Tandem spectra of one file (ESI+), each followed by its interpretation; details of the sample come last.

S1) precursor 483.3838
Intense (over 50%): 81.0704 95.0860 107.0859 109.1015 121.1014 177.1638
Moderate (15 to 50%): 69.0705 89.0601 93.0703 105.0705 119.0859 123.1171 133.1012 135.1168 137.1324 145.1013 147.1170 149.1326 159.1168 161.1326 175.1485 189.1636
C32H50O3, [M+H]+, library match (level 2). SMILES C=C(C)C1CCC2(COC(C)=O)CCC3(C)C(CCC4C5(C)CCC(=O)C(C)(C)C5CCC43C)C12. Class: Lipids and lipid-like molecules > Prenol lipids. Retention time: 8.3 min.
Assigned peaks: 69.0705: C5H9+; 81.0704: C6H9+; 93.0703: C7H9+; 95.0860: C7H11+; 105.0705: C8H9+; 107.0859: C8H11+; 109.1015: C8H13+; 119.0859: C9H11+; 121.1014: C9H13+; 123.1171: C9H15+; 133.1012: C10H13+; 135.1168: C10H15+; 137.1324: C10H17+; 145.1013: C11H13+; 147.1170: C11H15+; 149.1326: C11H17+; 159.1168: C12H15+; 161.1326: C12H17+; 175.1485: C13H19+; 177.1638: C13H21+; 189.1636: C14H21+

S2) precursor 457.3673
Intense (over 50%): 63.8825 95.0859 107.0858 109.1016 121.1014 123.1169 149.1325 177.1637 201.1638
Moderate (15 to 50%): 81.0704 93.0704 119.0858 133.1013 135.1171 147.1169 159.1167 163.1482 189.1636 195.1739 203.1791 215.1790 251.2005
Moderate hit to Ursolic acid, CC1CCC2(C(=O)O)CCC3(C)C(=CCC4C5(C)CCC(O)C(C)(C)C5CCC43C)C2C1C; C30H48O3 as [M+H]+. The formula is firmer than the structure. The spectrum does not separate it from Alpha-Boswellic acid (CC1(C)CCC2(C)CCC3(C)C(=CCC4C5(C)CCC(O)C(C)(C(=O)O)C5CCC43C)C2C1). Class: Lipids and lipid-like molecules / Prenol lipids. Retention time: 7.0 min.
Assigned peaks: 81.0704: C6H9+; 93.0704: C7H9+; 95.0859: C7H11+; 107.0858: C8H11+; 109.1016: C8H13+; 119.0858: C9H11+; 121.1014: C9H13+; 123.1169: C9H15+; 133.1013: C10H13+; 135.1171: C10H15+; 147.1169: C11H15+; 149.1325: C11H17+; 159.1167: C12H15+; 163.1482: C12H19+; 177.1637: C13H21+; 189.1636: C14H21+; 201.1638: C15H21+; 203.1791: C15H23+; 215.1790: C16H23+

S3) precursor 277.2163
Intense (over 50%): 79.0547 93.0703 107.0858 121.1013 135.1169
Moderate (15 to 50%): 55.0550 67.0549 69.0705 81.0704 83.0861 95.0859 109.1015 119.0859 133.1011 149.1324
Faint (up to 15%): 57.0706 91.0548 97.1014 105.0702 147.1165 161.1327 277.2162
[M+H-H2O]+ of FA 18:3;O, C18H30O3; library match, given at the level the spectrum supports. Belongs to fatty acid. Retention time: 6.7 min.
Assigned peaks: 55.0550: C4H7+; 57.0706: C4H9+; 67.0549: C5H7+; 69.0705: C5H9+; 79.0547: C6H7+; 81.0704: C6H9+; 83.0861: C6H11+; 91.0548: C7H7+; 93.0703: C7H9+; 95.0859: C7H11+; 97.1014: C7H13+; 105.0702: C8H9+; 107.0858: C8H11+; 109.1015: C8H13+; 119.0859: C9H11+; 121.1013: C9H13+; 133.1011: C10H13+; 135.1169: C10H15+; 147.1165: C11H15+; 149.1324: C11H17+; 161.1327: C12H17+; 277.2162: C18H29O2+ (precursor)

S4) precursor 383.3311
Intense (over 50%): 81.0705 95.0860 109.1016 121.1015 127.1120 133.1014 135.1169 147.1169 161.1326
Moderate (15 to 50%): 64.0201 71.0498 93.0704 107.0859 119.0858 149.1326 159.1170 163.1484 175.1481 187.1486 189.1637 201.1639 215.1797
C27H44O2, seen as [M+H-H2O]+. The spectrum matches 24-oxocholesterol (LMST01010133), CC(C)C(=O)CCC(C)C1CCC2C3CC=C4CC(O)CCC4(C)C3CCC12C (MSI level 2). Class: Steroids and steroid derivatives. Retention time: 8.3 min.
Assigned peaks: 71.0498: C4H7O+; 81.0705: C6H9+; 93.0704: C7H9+; 95.0860: C7H11+; 107.0859: C8H11+; 109.1016: C8H13+; 119.0858: C9H11+; 121.1015: C9H13+; 127.1120: C8H15O+; 133.1014: C10H13+; 135.1169: C10H15+; 147.1169: C11H15+; 149.1326: C11H17+; 159.1170: C12H15+; 161.1326: C12H17+; 163.1484: C12H19+; 175.1481: C13H19+; 187.1486: C14H19+; 189.1637: C14H21+; 201.1639: C15H21+; 215.1797: C16H23+

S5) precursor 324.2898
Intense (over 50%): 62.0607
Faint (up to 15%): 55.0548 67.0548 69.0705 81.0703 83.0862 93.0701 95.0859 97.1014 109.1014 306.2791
C20H37NO2, seen as [M+H]+: NAE 18:2. Class: N-acylethanolamine. Retention time: 6.5 min.
Assigned peaks: 55.0548: C4H7+; 62.0607: C2H8NO+; 67.0548: C5H7+; 69.0705: C5H9+; 81.0703: C6H9+; 83.0862: C6H11+; 93.0701: C7H9+; 95.0859: C7H11+; 97.1014: C7H13+; 109.1014: C8H13+; 306.2791: C20H36NO+ loss of H2O

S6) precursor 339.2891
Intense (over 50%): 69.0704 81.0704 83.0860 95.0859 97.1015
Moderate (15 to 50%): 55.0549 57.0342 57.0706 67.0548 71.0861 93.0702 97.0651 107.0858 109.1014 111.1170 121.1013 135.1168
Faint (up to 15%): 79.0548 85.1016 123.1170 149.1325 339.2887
C21H40O4, seen as [M+H-H2O]+: MG 18:1. Compound class: monoacylglycerol. Retention time: 7.5 min.
Assigned peaks: 55.0549: C4H7+; 57.0342: C3H5O+; 57.0706: C4H9+; 67.0548: C5H7+; 69.0704: C5H9+; 71.0861: C5H11+; 79.0548: C6H7+; 81.0704: C6H9+; 83.0860: C6H11+; 85.1016: C6H13+; 93.0702: C7H9+; 95.0859: C7H11+; 97.0651: C6H9O+; 97.1015: C7H13+; 107.0858: C8H11+; 109.1014: C8H13+; 111.1170: C8H15+; 121.1013: C9H13+; 123.1170: C9H15+; 135.1168: C10H15+; 149.1325: C11H17+; 339.2887: C21H39O3+ (precursor)

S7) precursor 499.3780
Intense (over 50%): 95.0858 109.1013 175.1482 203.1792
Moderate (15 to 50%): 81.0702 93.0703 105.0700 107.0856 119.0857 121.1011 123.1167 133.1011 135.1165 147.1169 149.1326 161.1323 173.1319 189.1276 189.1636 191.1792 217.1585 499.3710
Formula C32H50O4, ion [M+H]+. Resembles Ursolic acid 3-acetate (CC(=O)OC1CCC2(C)C(CCC3(C)C2CC=C2C4C(C)C(C)CCC4(C(=O)O)CCC23C)C1(C)C) but not peak for peak; possibly an isomer. The spectrum does not separate it from 2a-Acetoxy-3,22-stictandione (CC(=O)OC1CC2(C)C(CCC3(C)C2CCC2C4(C)CCC(C)(C)C(=O)C4CCC23C)C(C)(C)C1=O). (Prenol lipids). Retention time: 7.1 min.
Assigned peaks: 81.0702: C6H9+; 93.0703: C7H9+; 95.0858: C7H11+; 105.0700: C8H9+; 107.0856: C8H11+; 109.1013: C8H13+; 119.0857: C9H11+; 121.1011: C9H13+; 123.1167: C9H15+; 133.1011: C10H13+; 135.1165: C10H15+; 147.1169: C11H15+; 149.1326: C11H17+; 161.1323: C12H17+; 175.1482: C13H19+; 189.1636: C14H21+; 191.1792: C14H23+; 203.1792: C15H23+

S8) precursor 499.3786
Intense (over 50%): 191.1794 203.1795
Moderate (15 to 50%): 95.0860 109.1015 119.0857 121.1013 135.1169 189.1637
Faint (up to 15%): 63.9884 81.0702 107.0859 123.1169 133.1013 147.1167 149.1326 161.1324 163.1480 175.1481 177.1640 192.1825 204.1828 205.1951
[M+H]+, C32H50O4, CC(=O)OC1CCC2(C)C(CCC3(C)C2CC=C2C4C(C)C(C)CCC4(C(=O)O)CCC23C)C1(C)C, Ursolic acid 3-acetate [level 2] Ambiguous: Oleanolic acid 3-acetate (CC(=O)OC1CCC2(C)C(CCC3(C)C2CC=C2C4CC(C)(C)CCC4(C(=O)O)CCC23C)C1(C)C) fits too. Belongs to Lipids and lipid-like molecules > Prenol lipids. Retention time: 7.8 min.
Assigned peaks: 81.0702: C6H9+; 95.0860: C7H11+; 107.0859: C8H11+; 109.1015: C8H13+; 119.0857: C9H11+; 121.1013: C9H13+; 123.1169: C9H15+; 133.1013: C10H13+; 135.1169: C10H15+; 147.1167: C11H15+; 149.1326: C11H17+; 161.1324: C12H17+; 163.1480: C12H19+; 175.1481: C13H19+; 177.1640: C13H21+; 189.1637: C14H21+; 191.1794: C14H23+; 203.1795: C15H23+; 205.1951: C15H25+

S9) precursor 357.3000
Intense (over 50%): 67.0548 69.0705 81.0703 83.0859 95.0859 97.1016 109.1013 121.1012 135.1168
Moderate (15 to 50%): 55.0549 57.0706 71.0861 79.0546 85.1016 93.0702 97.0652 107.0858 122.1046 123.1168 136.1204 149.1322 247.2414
Lipid MG 18:1 (C21H40O4, [M+H]+), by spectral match. Class: monoacylglycerol. Retention time: 6.2 min.
Assigned peaks: 55.0549: C4H7+; 57.0706: C4H9+; 67.0548: C5H7+; 69.0705: C5H9+; 71.0861: C5H11+; 79.0546: C6H7+; 81.0703: C6H9+; 83.0859: C6H11+; 85.1016: C6H13+; 93.0702: C7H9+; 95.0859: C7H11+; 97.0652: C6H9O+; 97.1016: C7H13+; 107.0858: C8H11+; 109.1013: C8H13+; 121.1012: C9H13+; 123.1168: C9H15+; 135.1168: C10H15+; 149.1322: C11H17+; 247.2414: C18H31+

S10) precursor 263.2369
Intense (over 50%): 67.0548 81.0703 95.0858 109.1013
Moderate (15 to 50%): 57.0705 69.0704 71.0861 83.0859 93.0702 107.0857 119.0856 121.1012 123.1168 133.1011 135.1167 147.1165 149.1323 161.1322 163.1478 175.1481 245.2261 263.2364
[M+H]+ of 2,4,6-Tri-tert-butylphenol (C18H30O); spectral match. CC(C)(C)c1cc(C(C)(C)C)c(O)c(C(C)(C)C)c1. Class: Benzenoids / Benzene and substituted derivatives. Retention time: 7.4 min.
Assigned peaks: 57.0705: C4H9+; 67.0548: C5H7+; 69.0704: C5H9+; 81.0703: C6H9+; 83.0859: C6H11+; 93.0702: C7H9+; 95.0858: C7H11+; 107.0857: C8H11+; 109.1013: C8H13+; 119.0856: C9H11+; 121.1012: C9H13+; 123.1168: C9H15+; 133.1011: C10H13+; 135.1167: C10H15+; 147.1165: C11H15+; 149.1323: C11H17+; 161.1322: C12H17+; 163.1478: C12H19+; 175.1481: C13H19+ loss of C5H12O; 245.2261: C18H29+ loss of H2O; 263.2364: C18H31O+ (precursor)

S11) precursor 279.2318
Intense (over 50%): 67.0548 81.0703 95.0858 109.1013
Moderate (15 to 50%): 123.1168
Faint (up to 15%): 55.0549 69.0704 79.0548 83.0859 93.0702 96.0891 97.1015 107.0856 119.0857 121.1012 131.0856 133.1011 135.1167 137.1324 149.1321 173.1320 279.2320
FA 18:2;O, C18H32O3, [M+H-H2O]+ (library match). Belongs to fatty acid. Retention time: 6.9 min.
Assigned peaks: 55.0549: C4H7+; 67.0548: C5H7+; 69.0704: C5H9+; 79.0548: C6H7+; 81.0703: C6H9+; 83.0859: C6H11+; 93.0702: C7H9+; 95.0858: C7H11+; 97.1015: C7H13+; 107.0856: C8H11+; 109.1013: C8H13+; 119.0857: C9H11+; 121.1012: C9H13+; 123.1168: C9H15+; 131.0856: C10H11+; 133.1011: C10H13+; 135.1167: C10H15+; 137.1324: C10H17+; 149.1321: C11H17+; 279.2320: C18H31O2+ (precursor)

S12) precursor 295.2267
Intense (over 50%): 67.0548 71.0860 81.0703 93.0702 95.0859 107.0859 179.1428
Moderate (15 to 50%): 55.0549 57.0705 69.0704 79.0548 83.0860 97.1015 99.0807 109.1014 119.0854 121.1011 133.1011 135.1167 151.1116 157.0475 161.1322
C18H30O3, seen as [M+H]+: FA 18:3;O. Class: fatty acid. Retention time: 5.9 min.
Assigned peaks: 55.0549: C4H7+; 57.0705: C4H9+; 67.0548: C5H7+; 69.0704: C5H9+; 71.0860: C5H11+; 79.0548: C6H7+; 81.0703: C6H9+; 83.0860: C6H11+; 93.0702: C7H9+; 95.0859: C7H11+; 97.1015: C7H13+; 99.0807: C6H11O+; 107.0859: C8H11+; 109.1014: C8H13+; 119.0854: C9H11+; 121.1011: C9H13+; 133.1011: C10H13+; 135.1167: C10H15+; 151.1116: C10H15O+; 161.1322: C12H17+; 179.1428: C12H19O+

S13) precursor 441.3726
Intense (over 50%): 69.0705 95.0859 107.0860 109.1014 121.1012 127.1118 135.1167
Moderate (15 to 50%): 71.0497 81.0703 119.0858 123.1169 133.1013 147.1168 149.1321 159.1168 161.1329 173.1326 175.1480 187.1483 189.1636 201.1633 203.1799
Level 3: C30H48O2 | [M+H]+ | 22-Hydoxy-2-hopen-1-one or isomer | CC(C)(O)C1CCC2(C)C1CCC1(C)C2CCC2C3(C)C(=O)C=CC(C)(C)C3CCC21C. Retention time: 6.7 min.
Assigned peaks: 69.0705: C5H9+; 81.0703: C6H9+; 95.0859: C7H11+; 107.0860: C8H11+; 109.1014: C8H13+; 119.0858: C9H11+; 121.1012: C9H13+; 123.1169: C9H15+; 133.1013: C10H13+; 135.1167: C10H15+; 147.1168: C11H15+; 149.1321: C11H17+; 159.1168: C12H15+; 161.1329: C12H17+; 173.1326: C13H17+; 175.1480: C13H19+; 187.1483: C14H19+; 189.1636: C14H21+; 201.1633: C15H21+; 203.1799: C15H23+

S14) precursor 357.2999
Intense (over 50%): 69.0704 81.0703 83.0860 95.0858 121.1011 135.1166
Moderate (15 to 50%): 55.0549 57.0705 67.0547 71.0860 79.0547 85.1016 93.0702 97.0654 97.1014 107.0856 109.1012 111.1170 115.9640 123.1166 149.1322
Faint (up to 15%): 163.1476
[M+H]+ of MG 18:1, C21H40O4; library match, given at the level the spectrum supports. Double-bond position and branching are not determined. Class: monoacylglycerol. Retention time: 6.7 min.
Assigned peaks: 55.0549: C4H7+; 57.0705: C4H9+; 67.0547: C5H7+; 69.0704: C5H9+; 71.0860: C5H11+; 79.0547: C6H7+; 81.0703: C6H9+; 83.0860: C6H11+; 85.1016: C6H13+; 93.0702: C7H9+; 95.0858: C7H11+; 97.0654: C6H9O+; 97.1014: C7H13+; 107.0856: C8H11+; 109.1012: C8H13+; 111.1170: C8H15+; 121.1011: C9H13+; 123.1166: C9H15+; 135.1166: C10H15+; 149.1322: C11H17+; 163.1476: C12H19+

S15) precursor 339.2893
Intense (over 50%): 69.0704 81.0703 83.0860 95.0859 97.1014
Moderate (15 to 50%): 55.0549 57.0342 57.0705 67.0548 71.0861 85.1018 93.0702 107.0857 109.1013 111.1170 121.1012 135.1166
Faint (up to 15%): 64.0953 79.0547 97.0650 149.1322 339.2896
[M+H-H2O]+ of MG 18:1, C21H40O4; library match, given at the level the spectrum supports. Belongs to monoacylglycerol. Retention time: 6.2 min.
Assigned peaks: 55.0549: C4H7+; 57.0342: C3H5O+; 57.0705: C4H9+; 67.0548: C5H7+; 69.0704: C5H9+; 71.0861: C5H11+; 79.0547: C6H7+; 81.0703: C6H9+; 83.0860: C6H11+; 85.1018: C6H13+; 93.0702: C7H9+; 95.0859: C7H11+; 97.0650: C6H9O+; 97.1014: C7H13+; 107.0857: C8H11+; 109.1013: C8H13+; 111.1170: C8H15+; 121.1012: C9H13+; 135.1166: C10H15+; 149.1322: C11H17+; 339.2896: C21H39O3+ (precursor)

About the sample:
Organism or sample type: Euphorbiaceae
Acquired on: Q-Exactive Plus
Study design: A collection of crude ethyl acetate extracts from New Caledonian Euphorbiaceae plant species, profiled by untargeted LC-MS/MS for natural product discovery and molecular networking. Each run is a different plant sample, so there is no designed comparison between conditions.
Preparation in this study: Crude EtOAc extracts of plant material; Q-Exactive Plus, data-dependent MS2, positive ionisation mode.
Material: plant crude extract
Extract: ethyl acetate
Setting: New Caledonia
Method: Q-Exactive Plus, ddMS2, positive mode
Dataset: New Caledonian Euphorbiaceae part1
